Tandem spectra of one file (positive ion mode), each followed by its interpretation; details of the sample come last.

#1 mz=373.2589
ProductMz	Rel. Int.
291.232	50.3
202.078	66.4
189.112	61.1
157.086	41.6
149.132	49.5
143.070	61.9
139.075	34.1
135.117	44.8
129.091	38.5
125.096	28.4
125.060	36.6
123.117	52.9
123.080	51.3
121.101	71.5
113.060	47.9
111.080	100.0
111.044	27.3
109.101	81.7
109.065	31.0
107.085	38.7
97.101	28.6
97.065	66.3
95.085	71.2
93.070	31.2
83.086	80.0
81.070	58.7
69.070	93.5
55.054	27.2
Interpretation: C20H37O6+; most likely C20H36O6 as [M+H]+. No structure assigned. It comes off at 628 s.
Peaks: 291.232: C19H31O2+; 189.112: C9H17O4+; 157.086: C8H13O3+; 149.132: C11H17+; 143.070: C7H11O3+; 139.075: C8H11O2+; 135.117: C10H15+; 129.091: C7H13O2+; 125.096: C8H13O+; 125.060: C7H9O2+; 123.117: C9H15+; 113.060: C6H9O2+; 111.080: C7H11O+; 111.044: C6H7O2+; 109.101: C8H13+; 109.065: C7H9O+; 107.085: C8H11+; 97.101: C7H13+; 97.065: C6H9O+; 95.085: C7H11+; 93.070: C7H9+; 83.086: C6H11+; 81.070: C6H9+; 69.070: C5H9+; 55.054: C4H7+

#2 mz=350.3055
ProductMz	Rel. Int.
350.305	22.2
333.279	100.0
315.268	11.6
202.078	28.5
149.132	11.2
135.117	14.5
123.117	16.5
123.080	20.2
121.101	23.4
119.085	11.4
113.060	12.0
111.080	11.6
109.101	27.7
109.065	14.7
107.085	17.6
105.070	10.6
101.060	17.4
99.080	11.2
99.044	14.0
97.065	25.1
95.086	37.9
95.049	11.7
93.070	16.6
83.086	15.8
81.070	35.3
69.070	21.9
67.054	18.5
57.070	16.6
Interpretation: Ion formula C22H40NO2+; adduct and structure open. It comes off at 631 s.
Peaks: 350.305: C22H40NO2+ (precursor); 333.279: C22H37O2+; 315.268: C22H35O+; 149.132: C11H17+; 135.117: C10H15+; 123.117: C9H15+; 119.085: C9H11+; 113.060: C6H9O2+; 111.080: C7H11O+; 109.101: C8H13+; 109.065: C7H9O+; 107.085: C8H11+; 105.070: C8H9+; 101.060: C5H9O2+; 99.080: C6H11O+; 99.044: C5H7O2+; 97.065: C6H9O+; 95.086: C7H11+; 95.049: C6H7O+; 93.070: C7H9+; 83.086: C6H11+; 81.070: C6H9+; 69.070: C5H9+; 67.054: C5H7+; 57.070: C4H9+

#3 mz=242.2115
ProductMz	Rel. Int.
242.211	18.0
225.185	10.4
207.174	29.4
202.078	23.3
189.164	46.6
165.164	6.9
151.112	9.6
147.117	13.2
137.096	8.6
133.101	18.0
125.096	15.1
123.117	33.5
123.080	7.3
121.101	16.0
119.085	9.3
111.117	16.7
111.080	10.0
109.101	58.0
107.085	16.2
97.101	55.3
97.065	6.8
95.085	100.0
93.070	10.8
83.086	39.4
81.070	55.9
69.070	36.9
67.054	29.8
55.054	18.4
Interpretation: Ion formula C14H28NO2+; adduct and structure open. It comes off at 641 s.
Peaks: 242.211: C14H28NO2+ (precursor); 225.185: C14H25O2+; 207.174: C14H23O+; 189.164: C14H21+; 165.164: C12H21+; 147.117: C11H15+; 133.101: C10H13+; 125.096: C8H13O+; 123.117: C9H15+; 119.085: C9H11+; 111.117: C8H15+; 111.080: C7H11O+; 109.101: C8H13+; 107.085: C8H11+; 97.101: C7H13+; 97.065: C6H9O+; 95.085: C7H11+; 93.070: C7H9+; 83.086: C6H11+; 81.070: C6H9+; 69.070: C5H9+; 67.054: C5H7+; 55.054: C4H7+

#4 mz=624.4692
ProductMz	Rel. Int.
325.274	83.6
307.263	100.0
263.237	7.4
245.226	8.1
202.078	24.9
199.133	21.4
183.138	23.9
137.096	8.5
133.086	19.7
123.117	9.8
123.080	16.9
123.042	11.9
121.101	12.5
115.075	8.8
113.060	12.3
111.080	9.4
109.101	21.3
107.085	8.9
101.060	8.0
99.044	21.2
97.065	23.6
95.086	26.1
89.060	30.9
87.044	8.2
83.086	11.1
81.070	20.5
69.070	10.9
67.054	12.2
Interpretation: C32H66NO10+; most likely C32H62O10 as [M+NH4]+. No structure assigned. It comes off at 639 s.
Peaks: 325.274: C20H37O3+; 307.263: C20H35O2+; 263.237: C18H31O+; 245.226: C18H29+; 199.133: C11H19O3+; 183.138: C11H19O2+; 137.096: C9H13O+; 133.086: C6H13O3+; 123.117: C9H15+; 115.075: C6H11O2+; 113.060: C6H9O2+; 111.080: C7H11O+; 109.101: C8H13+; 107.085: C8H11+; 101.060: C5H9O2+; 99.044: C5H7O2+; 97.065: C6H9O+; 95.086: C7H11+; 89.060: C4H9O2+; 87.044: C4H7O2+; 83.086: C6H11+; 81.070: C6H9+; 69.070: C5H9+; 67.054: C5H7+

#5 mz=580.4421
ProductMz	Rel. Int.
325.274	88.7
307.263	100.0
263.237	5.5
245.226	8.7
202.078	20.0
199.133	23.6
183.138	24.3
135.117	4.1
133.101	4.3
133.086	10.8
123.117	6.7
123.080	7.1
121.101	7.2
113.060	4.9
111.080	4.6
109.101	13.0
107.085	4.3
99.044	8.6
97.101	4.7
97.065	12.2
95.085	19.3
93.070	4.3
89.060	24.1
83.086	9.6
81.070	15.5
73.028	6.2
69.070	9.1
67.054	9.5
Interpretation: C30H62NO9+; most likely C30H58O9 as [M+NH4]+. No structure assigned. It comes off at 640 s.
Possible structures for C30H58O9 [M+NH4]+ (probability): CCCCCCC(O)CC=CCCCCCCCC(=O)OCCOCCOCCOCCOCCOCCO (in silico), p=0.09; CCCCCCCCC1OC1CCCCCCCC(=O)OCCOCCOCCOCCOCCOCCO (in silico), p=0.03; other, p=0.88
Peaks: 307.263: C20H35O2+; 263.237: C18H31O+; 245.226: C18H29+; 199.133: C11H19O3+; 183.138: C11H19O2+; 135.117: C10H15+; 133.101: C10H13+; 133.086: C6H13O3+; 123.117: C9H15+; 113.060: C6H9O2+; 111.080: C7H11O+; 109.101: C8H13+; 107.085: C8H11+; 99.044: C5H7O2+; 97.101: C7H13+; 97.065: C6H9O+; 95.085: C7H11+; 93.070: C7H9+; 89.060: C4H9O2+; 83.086: C6H11+; 81.070: C6H9+; 73.028: C3H5O2+; 69.070: C5H9+; 67.054: C5H7+

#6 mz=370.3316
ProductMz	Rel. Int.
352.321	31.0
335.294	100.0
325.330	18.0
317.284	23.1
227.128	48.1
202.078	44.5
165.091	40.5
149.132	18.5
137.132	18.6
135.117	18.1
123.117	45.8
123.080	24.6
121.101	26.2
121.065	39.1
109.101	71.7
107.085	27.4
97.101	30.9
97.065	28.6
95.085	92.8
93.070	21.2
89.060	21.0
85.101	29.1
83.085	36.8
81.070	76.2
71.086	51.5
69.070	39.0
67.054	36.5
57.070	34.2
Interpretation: Ion formula C22H44NO3+; adduct and structure open. It comes off at 624 s.
Peaks: 352.321: C22H42NO2+; 335.294: C22H39O2+; 317.284: C22H37O+; 165.091: C10H13O2+; 149.132: C11H17+; 137.132: C10H17+; 135.117: C10H15+; 123.117: C9H15+; 121.065: C8H9O+; 109.101: C8H13+; 107.085: C8H11+; 97.101: C7H13+; 97.065: C6H9O+; 95.085: C7H11+; 93.070: C7H9+; 85.101: C6H13+; 83.085: C6H11+; 81.070: C6H9+; 71.086: C5H11+; 69.070: C5H9+; 67.054: C5H7+; 57.070: C4H9+

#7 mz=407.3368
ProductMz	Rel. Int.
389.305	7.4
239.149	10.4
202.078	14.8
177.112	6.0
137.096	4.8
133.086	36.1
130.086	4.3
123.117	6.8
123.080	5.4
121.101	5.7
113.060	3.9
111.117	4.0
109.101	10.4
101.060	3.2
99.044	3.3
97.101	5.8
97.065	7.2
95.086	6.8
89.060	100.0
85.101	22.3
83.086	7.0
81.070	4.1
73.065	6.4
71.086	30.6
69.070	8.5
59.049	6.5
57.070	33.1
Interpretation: Level 3: C22H46O6 | [M+H]+ | Laureth-5 or isomer | CCCCCCCCCCCCOCCOCCOCCOCCOCCO Branching and double-bond position are not determined by this spectrum. It comes off at 642 s.
Peaks: 239.149: C10H23O6+; 111.117: C8H15+; 97.101: C7H13+; 85.101: C6H13+; 83.086: C6H11+; 73.065: C4H9O+; 71.086: C5H11+; 69.070: C5H9+; 57.070: C4H9+

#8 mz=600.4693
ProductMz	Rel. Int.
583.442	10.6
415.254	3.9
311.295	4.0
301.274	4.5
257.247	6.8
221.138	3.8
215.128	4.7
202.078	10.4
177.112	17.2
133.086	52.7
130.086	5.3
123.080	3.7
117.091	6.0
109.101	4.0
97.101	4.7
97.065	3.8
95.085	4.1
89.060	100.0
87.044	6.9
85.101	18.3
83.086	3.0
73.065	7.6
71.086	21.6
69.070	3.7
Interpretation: Ion formula C30H66NO10+; adduct and structure open. Class: Organooxygen compounds. It comes off at 635 s.
Peaks: 583.442: C30H63O10+; 311.295: C20H39O2+; 301.274: C18H37O3+; 257.247: C16H33O2+; 215.128: C11H19O4+; 177.112: C8H17O4+; 133.086: C6H13O3+; 117.091: C6H13O2+; 109.101: C8H13+; 97.101: C7H13+; 95.085: C7H11+; 89.060: C4H9O2+; 87.044: C4H7O2+; 85.101: C6H13+; 73.065: C4H9O+; 71.086: C5H11+

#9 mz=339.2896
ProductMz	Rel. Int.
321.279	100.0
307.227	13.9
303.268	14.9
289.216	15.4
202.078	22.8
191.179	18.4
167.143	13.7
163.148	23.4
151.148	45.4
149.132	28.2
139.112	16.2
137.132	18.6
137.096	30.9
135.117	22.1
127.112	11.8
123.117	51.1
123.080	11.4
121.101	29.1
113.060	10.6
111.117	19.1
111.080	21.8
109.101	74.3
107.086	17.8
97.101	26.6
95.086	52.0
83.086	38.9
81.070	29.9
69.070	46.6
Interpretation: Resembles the [M+H]+ spectrum of FA 18:1 (m/z 283.2632); the precursor differs by +C3H4O. Likely C21H38O3, observed as [M+H]+. The formula is firmer than the structure. It comes off at 636 s.
Peaks: 321.279: C21H37O2+; 303.268: C21H35O+; 191.179: C14H23+; 167.143: C11H19O+; 163.148: C12H19+; 151.148: C11H19+; 149.132: C11H17+; 139.112: C9H15O+; 137.132: C10H17+; 137.096: C9H13O+; 135.117: C10H15+; 127.112: C8H15O+; 123.117: C9H15+; 111.117: C8H15+; 111.080: C7H11O+; 109.101: C8H13+; 107.086: C8H11+; 97.101: C7H13+; 95.086: C7H11+; 83.086: C6H11+; 81.070: C6H9+; 69.070: C5H9+

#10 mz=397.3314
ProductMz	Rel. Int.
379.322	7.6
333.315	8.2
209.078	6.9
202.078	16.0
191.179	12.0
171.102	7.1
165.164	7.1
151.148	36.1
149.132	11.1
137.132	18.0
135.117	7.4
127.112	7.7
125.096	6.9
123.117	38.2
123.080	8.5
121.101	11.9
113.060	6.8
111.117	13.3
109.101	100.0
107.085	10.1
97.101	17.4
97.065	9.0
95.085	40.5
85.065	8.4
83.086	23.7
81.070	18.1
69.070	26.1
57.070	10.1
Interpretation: Level 3: related to FA 22:1, with +C2H2O2 (+58.0055 Da). Ion C24H45O4+, neutral C24H44O4. The formula is firmer than the structure. It comes off at 637 s.
Peaks: 379.322: C24H43O3+; 191.179: C14H23+; 171.102: C9H15O3+; 165.164: C12H21+; 151.148: C11H19+; 149.132: C11H17+; 137.132: C10H17+; 135.117: C10H15+; 127.112: C8H15O+; 125.096: C8H13O+; 123.117: C9H15+; 113.060: C6H9O2+; 111.117: C8H15+; 109.101: C8H13+; 107.085: C8H11+; 97.101: C7H13+; 97.065: C6H9O+; 95.085: C7H11+; 85.065: C5H9O+; 83.086: C6H11+; 81.070: C6H9+; 69.070: C5H9+; 57.070: C4H9+

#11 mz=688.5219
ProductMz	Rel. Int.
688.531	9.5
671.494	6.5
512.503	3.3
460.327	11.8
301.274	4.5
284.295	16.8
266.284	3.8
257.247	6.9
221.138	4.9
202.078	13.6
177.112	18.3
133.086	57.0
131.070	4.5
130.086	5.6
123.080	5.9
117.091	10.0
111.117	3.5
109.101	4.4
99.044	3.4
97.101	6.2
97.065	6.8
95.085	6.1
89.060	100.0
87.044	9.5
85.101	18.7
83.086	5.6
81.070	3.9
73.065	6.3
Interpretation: Ion formula C34H74NO12+; adduct and structure open. It comes off at 632 s.
Peaks: 671.494: C34H71O12+; 301.274: C18H37O3+; 284.295: C18H38NO+; 257.247: C16H33O2+; 221.138: C10H21O5+; 177.112: C8H17O4+; 133.086: C6H13O3+; 131.070: C6H11O3+; 117.091: C6H13O2+; 109.101: C8H13+; 97.101: C7H13+; 97.065: C6H9O+; 95.085: C7H11+; 89.060: C4H9O2+; 87.044: C4H7O2+; 85.101: C6H13+; 83.086: C6H11+; 73.065: C4H9O+

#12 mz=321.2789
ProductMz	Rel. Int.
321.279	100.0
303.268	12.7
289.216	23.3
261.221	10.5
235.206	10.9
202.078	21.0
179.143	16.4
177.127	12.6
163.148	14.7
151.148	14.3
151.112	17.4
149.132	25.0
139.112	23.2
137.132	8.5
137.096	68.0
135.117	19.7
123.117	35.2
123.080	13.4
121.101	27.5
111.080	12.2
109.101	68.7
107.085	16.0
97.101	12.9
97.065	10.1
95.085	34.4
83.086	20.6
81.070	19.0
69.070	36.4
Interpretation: Ion formula C21H37O2+; adduct and structure open. It comes off at 631 s.
Peaks: 321.279: C21H37O2+ (precursor); 303.268: C21H35O+; 261.221: C18H29O+; 235.206: C16H27O+; 179.143: C12H19O+; 177.127: C12H17O+; 163.148: C12H19+; 151.148: C11H19+; 151.112: C10H15O+; 149.132: C11H17+; 139.112: C9H15O+; 137.132: C10H17+; 137.096: C9H13O+; 135.117: C10H15+; 123.117: C9H15+; 111.080: C7H11O+; 109.101: C8H13+; 107.085: C8H11+; 97.101: C7H13+; 97.065: C6H9O+; 95.085: C7H11+; 83.086: C6H11+; 81.070: C6H9+; 69.070: C5H9+

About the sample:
Source given for the study: environmental samples
Preparation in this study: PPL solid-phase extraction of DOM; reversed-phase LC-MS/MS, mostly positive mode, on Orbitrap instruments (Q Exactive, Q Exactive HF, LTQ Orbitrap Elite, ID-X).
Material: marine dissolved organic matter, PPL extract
Method: laboratory 19
Extract: PPL solid-phase extraction
Title: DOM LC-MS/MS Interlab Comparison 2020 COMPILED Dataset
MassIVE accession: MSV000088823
